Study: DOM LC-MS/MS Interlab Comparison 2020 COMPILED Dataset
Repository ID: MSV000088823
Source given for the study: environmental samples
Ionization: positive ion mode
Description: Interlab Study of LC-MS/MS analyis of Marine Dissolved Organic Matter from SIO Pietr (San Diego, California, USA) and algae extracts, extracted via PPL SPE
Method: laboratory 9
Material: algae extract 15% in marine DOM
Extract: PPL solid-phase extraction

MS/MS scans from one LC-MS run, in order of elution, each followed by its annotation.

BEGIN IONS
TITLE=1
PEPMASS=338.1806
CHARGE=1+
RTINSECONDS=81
160.0967 100 C7H14NO3+
338.1781 67 C14H28NO8+ precursor
306.1546 59 C13H24NO7+ (CH4O lost)
320.1709 34 C14H26NO7+ (H2O lost)
98.0604 28 C5H8NO+
74.0606 26 C3H8NO+
146.0811 20 C6H12NO3+
144.1019 20 C7H14NO2+
130.0863 17 C6H12NO2+
88.0761 16 C4H10NO+
87.0446 16 C4H7O2+
84.0449 16 C4H6NO+
142.0862 15 C7H12NO2+
101.0600 14 C5H9O2+
72.0450 13 C3H6NO+
128.0706 13 C6H10NO2+
102.0553 13 C4H8NO2+
320.1123 12
118.0866 11 C5H12NO2+
288.1444 10 C13H22NO6+ (CH6O2 lost)
85.0289 10 C4H5O2+
110.0603 10 C6H8NO+
126.0550 10 C6H8NO2+
69.0575 10
152.0706 10 C8H10NO2+
320.1274 9
204.1225 9 C9H18NO4+
58.0659 9 C3H8N+
END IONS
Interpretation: Likely formula C14H27NO8 ([M+H]+, ion C14H28NO8+). Class: Organooxygen compounds. (p = 0.95)

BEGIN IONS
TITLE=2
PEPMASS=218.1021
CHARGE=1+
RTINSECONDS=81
138.0549 100 C7H8NO2+ (C2H8O3 lost)
126.0550 90 C6H8NO2+ (C3H8O3 lost)
127.0754 61 C7H11O2+ (C2H5NO3 lost)
84.0449 57 C4H6NO+
168.0654 43 C8H10NO3+ (CH6O2 lost)
159.1013 33 C8H15O3+ (CHNO2 lost)
158.0810 32 C7H12NO3+ (C2H4O2 lost)
85.0653 31 C5H9O+
156.0653 30 C7H10NO3+ (C2H6O2 lost)
98.0604 27 C5H8NO+
145.0759 26
200.0916 26 C9H14NO4+ (H2O lost)
114.0551 24 C5H8NO2+
140.0704 22 C7H10NO2+ (C2H6O3 lost)
128.1070 20 C7H14NO+ (C2H2O4 lost)
144.0654 18 C6H10NO3+ (C3H6O2 lost)
182.0809 16 C9H12NO3+ (2 H2O lost)
67.0549 16 C5H7+
111.0442 15 C6H7O2+
186.0760 13 C8H12NO4+ (CH4O lost)
99.0444 13 C5H7O2+
96.0447 12 C5H6NO+
85.0289 11 C4H5O2+
128.0707 11 C6H10NO2+ (C3H6O3 lost)
95.0494 11 C6H7O+
60.0451 10 C2H6NO+
200.0337 10
141.0546 10 C7H9O3+ (C2H7NO2 lost)
END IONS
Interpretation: Ion formula C9H16NO5+; adduct and structure open. (p = 1.00)

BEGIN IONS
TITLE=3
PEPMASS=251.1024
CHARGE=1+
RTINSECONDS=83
251.1022 100 C12H15N2O4+ precursor
233.0917 12 C12H13N2O3+ (H2O lost)
161.1071 7 C10H13N2+ (C2H2O4 lost)
189.1020 6 C11H13N2O+ (CH2O3 lost)
233.1281 3
207.1125 3 C11H15N2O2+ (CO2 lost)
123.0805 2 C8H11O+
86.0969 2
233.0192 2
101.0600 2 C5H9O2+
215.0813 1 C12H11N2O2+ (2 H2O lost)
233.0553 1
84.0813 1 C5H10N+
205.0967 1 C11H13N2O2+ (CH2O2 lost)
191.0811 1 C10H11N2O2+ (C2H4O2 lost)
70.0657 1 C4H8N+
219.0760 1 C11H11N2O3+ (CH4O lost)
234.0757 1 C12H12NO4+ (NH3 lost)
234.1120 1
129.1023 1
190.0860 1 C11H12NO2+ (CH3NO2 lost)
72.0813 1 C4H10N+
59.0499 1 C3H7O+
223.1068 1
191.1180 1
233.1170 1
159.0843 1
125.0791 1
END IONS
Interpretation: Ion formula C12H15N2O4+; adduct and structure open. (p = 1.00)

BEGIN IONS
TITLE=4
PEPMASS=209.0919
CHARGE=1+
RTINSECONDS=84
209.0918 100 C10H13N2O3+ precursor
94.0655 58 C6H8N+
149.0960 55
192.0653 52 C10H10NO3+ (NH3 lost)
146.0599 33 C9H8NO+ (CH5NO2 lost)
203.9382 31
136.0756 30 C8H10NO+ (C2H3NO2 lost)
174.0548 22 C10H8NO2+ (H2O + NH3 lost)
150.0548 19 C8H8NO2+ (C2H5NO lost)
191.0813 16
150.0912 14
120.0445 14 C7H6NO+ (C3H7NO2 lost)
185.9276 11
163.0863 9 C9H11N2O+ (CH2O2 lost)
74.0243 9 C2H4NO2+
118.0653 7 C8H8N+ (C2H5NO3 lost)
164.0703 7 C9H10NO2+ (CH3NO lost)
191.1176 6
167.0813 6
99.0080 6 C4H3O3+
149.0598 5
86.0969 4
163.0755 4
135.0803 4
113.0599 3
72.0814 3
107.0859 3
111.0443 3
END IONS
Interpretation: [M+H]+ of C10H12N2O3. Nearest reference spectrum Kynurenine, Nc1ccccc1C(=O)CC(N)C(=O)O; the fit is partial, so an isomer is as likely. (Organooxygen compounds)

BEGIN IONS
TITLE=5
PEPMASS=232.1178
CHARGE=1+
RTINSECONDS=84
126.0550 100 C6H8NO2+
84.0449 61 C4H6NO+
138.0549 44 C7H8NO2+ (C3H10O3 lost)
232.1178 34 C10H18NO5+ precursor
154.0497 16 C7H8NO3+ (C3H10O2 lost)
140.0705 14 C7H10NO2+ (C3H8O3 lost)
196.0603 13
98.0604 12 C5H8NO+
214.1069 11 C10H16NO4+ (H2O lost)
168.0653 10 C8H10NO3+ (C2H8O2 lost)
111.0443 10 C6H7O2+
128.0707 10 C6H10NO2+
200.0914 9 C9H14NO4+ (CH4O lost)
182.0809 7 C9H12NO3+ (CH6O2 lost)
152.0704 7 C8H10NO2+ (C2H8O3 lost)
85.0289 6 C4H5O2+
60.0451 6 C2H6NO+
154.0862 6 C8H12NO2+ (C2H6O3 lost)
102.0553 6 C4H8NO2+
110.0604 6 C6H8NO+
214.0707 6
99.0444 5 C5H7O2+
96.0447 5 C5H6NO+
99.0080 5 C4H3O3+
158.0809 5 C7H12NO3+ (C3H6O2 lost)
130.0862 5 C6H12NO2+
74.0606 5 C3H8NO+
83.0497 5 C5H7O+
END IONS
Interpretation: Ion formula C10H18NO5+; adduct and structure open. (p = 1.00)

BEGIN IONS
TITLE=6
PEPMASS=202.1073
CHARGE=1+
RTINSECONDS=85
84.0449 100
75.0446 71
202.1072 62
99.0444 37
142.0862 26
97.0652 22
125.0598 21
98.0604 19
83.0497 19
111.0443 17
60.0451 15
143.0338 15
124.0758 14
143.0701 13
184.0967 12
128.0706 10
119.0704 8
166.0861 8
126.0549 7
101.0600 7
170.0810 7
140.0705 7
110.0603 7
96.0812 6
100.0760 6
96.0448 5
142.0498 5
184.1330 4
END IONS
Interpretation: No annotation.

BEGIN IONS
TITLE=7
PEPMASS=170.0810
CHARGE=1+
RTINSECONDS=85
128.0706 100 C6H10NO2+ (C2H2O lost)
111.0443 65 C6H7O2+ (C2H5NO lost)
83.0496 22 C5H7O+ (C3H5NO2 lost)
110.0603 18 C6H8NO+ (C2H4O2 lost)
170.0810 16 C8H12NO3+ precursor
84.0449 15 C4H6NO+ (C4H6O2 lost)
82.0656 12 C5H8N+ (C3H4O3 lost)
128.9508 12
146.9612 11
86.0605 8 C4H8NO+ (C4H4O2 lost)
152.0705 8 C8H10NO2+ (H2O lost)
98.0604 7 C5H8NO+ (C3H4O2 lost)
146.9814 6
126.0550 6 C6H8NO2+ (C2H4O lost)
96.0448 6 C5H6NO+ (C3H6O2 lost)
60.0451 5 C2H6NO+
100.0760 4 C5H10NO+ (C3H2O2 lost)
138.0549 4 C7H8NO2+ (CH4O lost)
124.0758 4
152.1433 3
69.0341 2
55.0550 2
88.9689 2
112.1122 2
128.9712 2
68.0501 2
114.0552 2
146.9741 2
END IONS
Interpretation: Ion formula C8H12NO3+; adduct and structure open. May be an in-source fragment. (p = 1.00)

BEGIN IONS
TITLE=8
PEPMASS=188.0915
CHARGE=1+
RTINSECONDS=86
128.0706 100 C6H10NO2+ (C2H4O2 lost)
170.0810 45 C8H12NO3+ (H2O lost)
111.0443 38 C6H7O2+ (C2H7NO2 lost)
84.0449 28 C4H6NO+
146.0811 26 C6H12NO3+ (C2H2O lost)
188.0915 26 C8H14NO4+ precursor
126.0550 19 C6H8NO2+ (C2H6O2 lost)
156.0654 15 C7H10NO3+ (CH4O lost)
114.0552 13 C5H8NO2+ (C3H6O2 lost)
60.0451 10 C2H6NO+
110.0603 10 C6H8NO+ (C2H6O3 lost)
83.0497 10 C5H7O+
129.0546 10 C6H9O3+ (C2H5NO lost)
86.0605 9 C4H8NO+
69.0341 7 C4H5O+
82.0657 7 C5H8N+
96.0448 7 C5H6NO+ (C3H8O3 lost)
97.0288 5 C5H5O2+ (C3H9NO2 lost)
152.0705 5 C8H10NO2+ (2 H2O lost)
98.0604 4
140.0705 4
72.0450 3
100.0760 3
130.0862 2
85.0289 2
179.1590 2
84.0812 2
124.0758 2
END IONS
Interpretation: Ion formula C8H14NO4+; adduct and structure open. Class: Organooxygen compounds. May be an in-source fragment. (p = 1.00)

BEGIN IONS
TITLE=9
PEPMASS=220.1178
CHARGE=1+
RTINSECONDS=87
170.0810 100 C8H12NO3+ (CH6O2 lost)
128.0706 68 C6H10NO2+ (C3H8O3 lost)
111.0443 37 C6H7O2+
188.0916 34 C8H14NO4+ (CH4O lost)
126.0550 29 C6H8NO2+ (C3H10O3 lost)
84.0449 17 C4H6NO+
118.0864 15 C5H12NO2+
86.0605 15 C4H8NO+
60.0451 12 C2H6NO+
110.0603 11 C6H8NO+
113.0599 11 C6H9O2+
83.0497 10 C5H7O+
74.0606 10 C3H8NO+
112.0760 7 C6H10NO+
202.1223 7
82.0657 7 C5H8N+
114.0551 6 C5H8NO2+
152.0705 6 C8H10NO2+ (CH8O3 lost)
156.0654 6 C7H10NO3+ (C2H8O2 lost)
174.0913 6
203.0813 6
136.0618 6
202.0974 5
98.0604 5 C5H8NO+
146.0813 5 C6H12NO3+ (C3H6O2 lost)
96.0447 5 C5H6NO+
202.0863 5
84.0813 5 C5H10N+
END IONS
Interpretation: Likely formula C9H17NO5 ([M+H]+, ion C9H18NO5+). (p = 0.96)

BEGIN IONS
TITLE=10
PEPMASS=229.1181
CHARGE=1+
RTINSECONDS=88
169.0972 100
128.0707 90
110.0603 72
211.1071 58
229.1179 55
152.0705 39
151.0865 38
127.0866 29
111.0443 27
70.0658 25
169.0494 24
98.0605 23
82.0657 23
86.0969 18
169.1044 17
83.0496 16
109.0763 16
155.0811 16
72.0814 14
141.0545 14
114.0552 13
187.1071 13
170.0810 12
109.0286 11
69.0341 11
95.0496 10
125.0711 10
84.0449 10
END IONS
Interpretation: Unknown.

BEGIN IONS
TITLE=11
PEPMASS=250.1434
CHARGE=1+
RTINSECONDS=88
250.1434 100 C14H20NO3+ precursor
232.1329 5 C14H18NO2+ (H2O lost)
200.0704 5
126.0550 5 C6H8NO2+
232.0969 5
218.1020 4
200.0915 4
182.0811 4 C9H12NO3+ (C5H8 lost)
176.1069 4 C11H14NO+ (C3H6O2 lost)
218.0810 3
124.0757 3 C7H10NO+
84.0449 3 C4H6NO+
206.1173 2 C12H16NO2+ (C2H4O lost)
226.9539 2
114.0551 2 C5H8NO2+
158.0811 2 C7H12NO3+ (C7H8 lost)
204.1020 2 C12H14NO2+ (C2H6O lost)
232.1171 2
190.0862 2 C11H12NO2+ (C3H8O lost)
72.0814 2 C4H10N+
140.0704 2 C7H10NO2+
138.0548 2 C7H8NO2+
98.0603 2 C5H8NO+
232.0826 1
113.0598 1 C6H9O2+
111.0443 1 C6H7O2+
86.0605 1 C4H8NO+
86.0970 1 C5H12N+
END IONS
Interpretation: Ion formula C14H20NO3+; adduct and structure open. (p = 0.95)

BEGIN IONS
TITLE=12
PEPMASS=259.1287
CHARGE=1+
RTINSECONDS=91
130.0863 100 C6H12NO2+
70.0658 26 C4H8N+
242.1020 19 C11H16NO5+ (NH3 lost)
259.1288 14 C11H19N2O5+ precursor
84.0449 9 C4H6NO+
130.0499 5 C5H8NO3+
102.0553 4
86.0969 2
213.1228 2
84.0813 2
138.0548 2
170.0267 2
72.0814 1
241.1171 1
225.8866 1
170.0809 1
129.1024 1
128.0706 1
END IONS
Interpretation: Likely formula C11H18N2O5 ([M+H]+, ion C11H19N2O5+). Class: Carboxylic acids and derivatives. (p = 0.99).
Possible structures for C11H18N2O5 [M+H]+ (probability): COC(=O)C1CCCN1C(=O)CCC(N)C(=O)O (in silico): 14%; something else: 86%

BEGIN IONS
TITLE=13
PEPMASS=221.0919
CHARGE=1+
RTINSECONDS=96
175.0865 100 C10H11N2O+ (CH2O2 lost)
221.0919 49 C11H13N2O3+ precursor
158.0599 22 C10H8NO+ (CH5NO2 lost)
203.0813 14 C11H11N2O2+ (H2O lost)
130.0652 10 C9H8N+ (C2H5NO3 lost)
157.0759 6 C10H9N2+ (CH2O2 + H2O lost)
132.0443 4 C8H6NO+ (C3H7NO2 lost)
204.0655 4 C11H10NO3+ (NH3 lost)
203.1177 3
171.0844 2
176.0705 2
186.0548 2
177.1021 2
111.0444 2
91.0578 1
161.0708 1
94.0655 1
161.0960 1
193.0971 1
END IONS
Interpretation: Likely formula C11H12N2O3 ([M+H]+, ion C11H13N2O3+). Class: Indoles and derivatives. (p = 0.96).
Possible structures for C11H12N2O3 [M+H]+ (probability): Oxindolylalanine, NC(CC1C(=O)Nc2ccccc21)C(=O)O: 52%; O=C(O)C1CC2c3ccccc3NOC2N1: 4%; 2-(3-amino-2-oxo-3,4-dihydro-1H-quinolin-4-yl)acetic acid, NC1C(=O)Nc2ccccc2C1CC(=O)O: 4%; O=C(O)C1CC2(O)c3ccccc3NC2N1: 3%; something else: 37%

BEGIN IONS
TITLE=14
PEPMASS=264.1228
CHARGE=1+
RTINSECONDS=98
264.1226 100 C14H18NO4+ precursor
246.1123 28 C14H16NO3+ (H2O lost)
154.0498 8 C7H8NO3+
218.1174 7 C13H16NO2+ (CH2O2 lost)
126.0551 5 C6H8NO2+
232.0815 4
214.1073 4 C10H16NO4+ (C4H2 lost)
84.0450 3 C4H6NO+
172.0604 3 C7H10NO4+ (C7H8 lost)
214.0709 3
232.1176 3
220.1333 3 C13H18NO2+ (CO2 lost)
114.0552 2 C5H8NO2+
228.1021 2 C14H14NO2+ (2 H2O lost)
246.1473 2
111.0444 2 C6H7O2+
196.0968 2 C10H14NO3+ (C4H4O lost)
70.0658 2 C4H8N+
232.0958 2
145.0648 2 C10H9O+
190.0863 2 C11H12NO2+ (C3H6O2 lost)
96.0448 2 C5H6NO+
204.1017 2 C12H14NO2+ (C2H4O2 lost)
144.0654 2 C6H10NO3+
128.0706 1 C6H10NO2+
218.0811 1 C12H12NO3+ (C2H6O lost)
86.0606 1 C4H8NO+
203.0938 1
END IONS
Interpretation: Ion formula C14H18NO4+; adduct and structure open. (p = 1.00)

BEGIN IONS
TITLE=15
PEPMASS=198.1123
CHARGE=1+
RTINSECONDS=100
166.0862 100 C9H12NO2+ (CH4O lost)
198.1125 13 C10H16NO3+ precursor
151.0627 9
174.9848 7
156.1018 5 C8H14NO2+ (C2H2O lost)
124.0758 3
138.0549 3
180.1018 3
180.1381 3
120.0445 2
123.0680 2
138.0913 2
180.0655 2
84.0813 2
166.0500 2
152.0705 1
152.1434 1
152.1068 1
112.0759 1
122.0601 1
124.1122 1
END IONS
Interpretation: Ion formula C10H16NO3+; adduct and structure open. (p = 1.00)

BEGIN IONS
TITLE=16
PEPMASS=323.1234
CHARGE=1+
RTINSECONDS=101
323.1233 100 C15H19N2O6+ precursor
305.1133 22 C15H17N2O5+ (H2O lost)
305.1494 12
138.0549 10 C7H8NO2+
71.0498 10 C4H7O+
139.0582 9
277.1183 8 C14H17N2O4+ (CH2O2 lost)
145.0859 7 C7H13O3+
122.0602 7 C7H8NO+
306.0966 6
261.1228 6
279.1340 5 C14H19N2O4+ (CO2 lost)
287.1023 4 C15H15N2O4+ (2 H2O lost)
259.1072 4
263.1022 4 C13H15N2O4+ (C2H4O2 lost)
164.0703 4 C9H10NO2+
144.0653 4 C6H10NO3+
291.0971 4
111.0442 4 C6H7O2+
278.1021 3 C14H16NO5+ (CH3NO lost)
169.0690 3
126.0550 3 C6H8NO2+
84.0448 3 C4H6NO+
85.0289 3 C4H5O2+
233.1279 3
168.0654 3 C8H10NO3+
187.0801 3
117.0548 3 C5H9O3+
END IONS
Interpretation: Ion formula C15H19N2O6+; adduct and structure open. (p = 0.98)

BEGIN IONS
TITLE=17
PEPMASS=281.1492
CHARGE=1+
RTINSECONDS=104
281.1486 100 C14H21N2O4+ precursor
263.1386 17 C14H19N2O3+ (H2O lost)
245.1282 8 C14H17N2O2+ (2 H2O lost)
263.1021 8
193.1334 6 C11H17N2O+ (C3H4O3 lost)
237.1231 5 C12H17N2O3+ (C2H4O lost)
221.0916 5 C11H13N2O3+ (C3H8O lost)
264.1227 4 C14H18NO4+ (NH3 lost)
235.1074 3 C12H15N2O3+ (C2H6O lost)
219.1490 3 C13H19N2O+ (CH2O3 lost)
264.0862 3
207.1124 3 C11H15N2O2+ (C3H6O2 lost)
235.1435 2
219.1123 2 C12H15N2O2+ (C2H6O2 lost)
249.0863 2
236.0916 2 C12H14NO4+ (C2H7N lost)
86.0969 2 C5H12N+
141.0543 2 C7H9O3+
84.0814 2 C5H10N+
205.0970 1 C11H13N2O2+ (C3H8O2 lost)
221.1280 1 C12H17N2O2+ (C2H4O2 lost)
70.0658 1 C4H8N+
192.1018 1 C11H14NO2+ (C3H7NO2 lost)
72.0814 1 C4H10N+
193.0968 1 C10H13N2O2+ (C4H8O2 lost)
163.0867 1 C9H11N2O+
217.0967 1 C12H13N2O2+ (C2H8O2 lost)
84.0449 1 C4H6NO+
END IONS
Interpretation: Ion formula C14H21N2O4+; adduct and structure open. (p = 0.97)

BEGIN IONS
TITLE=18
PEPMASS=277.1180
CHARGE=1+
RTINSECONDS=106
277.1177 100 C14H17N2O4+ precursor
259.1073 34 C14H15N2O3+ (H2O lost)
231.1124 27 C13H15N2O2+ (CH2O2 lost)
259.0344 4
70.0657 4 C4H8N+
245.0921 3 C13H13N2O3+ (CH4O lost)
136.0756 3 C8H10NO+
217.0969 3 C12H13N2O2+ (C2H4O2 lost)
233.1281 3 C13H17N2O2+ (CO2 lost)
259.1435 3
260.0911 2
86.0969 2 C5H12N+
249.1229 2
99.0444 2 C5H7O2+
152.0704 2 C8H10NO2+
260.1277 2
75.0447 2 C3H7O2+
72.0813 2 C4H10N+
259.0711 2
232.0966 2 C13H14NO3+ (CH3NO lost)
84.0449 1 C4H6NO+
84.0812 1 C5H10N+
232.1330 1
217.0857 1 C13H13O3+ (CH4N2O lost)
209.0812 1
203.0804 1
185.0964 1
241.0957 1
END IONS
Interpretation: Ion formula C14H17N2O4+; adduct and structure open. (p = 1.00)

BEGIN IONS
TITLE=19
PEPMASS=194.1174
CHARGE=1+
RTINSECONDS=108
194.1174 100 C11H16NO2+ precursor
135.0440 17 C8H7O2+ (C3H9N lost)
176.1068 8 C11H14NO+ (H2O lost)
162.0912 7 C10H12NO+ (CH4O lost)
58.0659 6 C3H8N+
176.0705 3
91.0546 2 C7H7+
166.0861 2 C9H12NO2+ (C2H4 lost)
134.0600 2 C8H8NO+ (C3H8O lost)
134.0964 1 C9H12N+ (C2H4O2 lost)
148.1119 1 C10H14N+ (CH2O2 lost)
176.1433 1
148.0755 1 C9H10NO+ (C2H6O lost)
162.0549 1
86.0969 1 C5H12N+
152.0703 1 C8H10NO2+ (C3H6 lost)
72.0814 1 C4H10N+
170.9727 1
162.0186 1
163.1114 1
149.0595 1
176.0342 1
94.0655 1
84.0813 1
133.0648 1
152.1069 1
END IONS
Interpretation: Ion formula C11H16NO2+; adduct and structure open. (p = 1.00)

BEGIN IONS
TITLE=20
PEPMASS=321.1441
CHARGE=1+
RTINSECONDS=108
321.1439 100 C16H21N2O5+ precursor
303.1337 10 C16H19N2O4+ (H2O lost)
303.0981 7
289.1186 3 C15H17N2O4+ (CH4O lost)
275.1386 2
275.1028 2 C14H15N2O4+ (C2H6O lost)
243.1125 2 C14H15N2O2+ (C2H6O3 lost)
277.1539 2
261.1228 2
70.0658 2 C4H8N+
289.0812 1
229.0858 1 C14H13O3+ (C2H8N2O2 lost)
247.1075 1 C13H15N2O3+ (C3H6O2 lost)
271.1075 1 C15H15N2O3+ (CH6O2 lost)
257.0801 1
110.0602 1 C6H8NO+
285.0866 1
289.1389 1
84.0449 1 C4H6NO+
231.1127 1 C13H15N2O2+ (C3H6O3 lost)
232.0967 1 C13H14NO3+ (C3H7NO2 lost)
261.0869 1 C13H13N2O4+ (C3H8O lost)
304.1180 1 C16H18NO5+ (NH3 lost)
85.0289 1 C4H5O2+
152.0704 1 C8H10NO2+
304.0811 1
87.0445 1 C4H7O2+
201.0908 1 C13H13O2+
END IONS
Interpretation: Ion formula C16H21N2O5+; adduct and structure open. (p = 0.94)
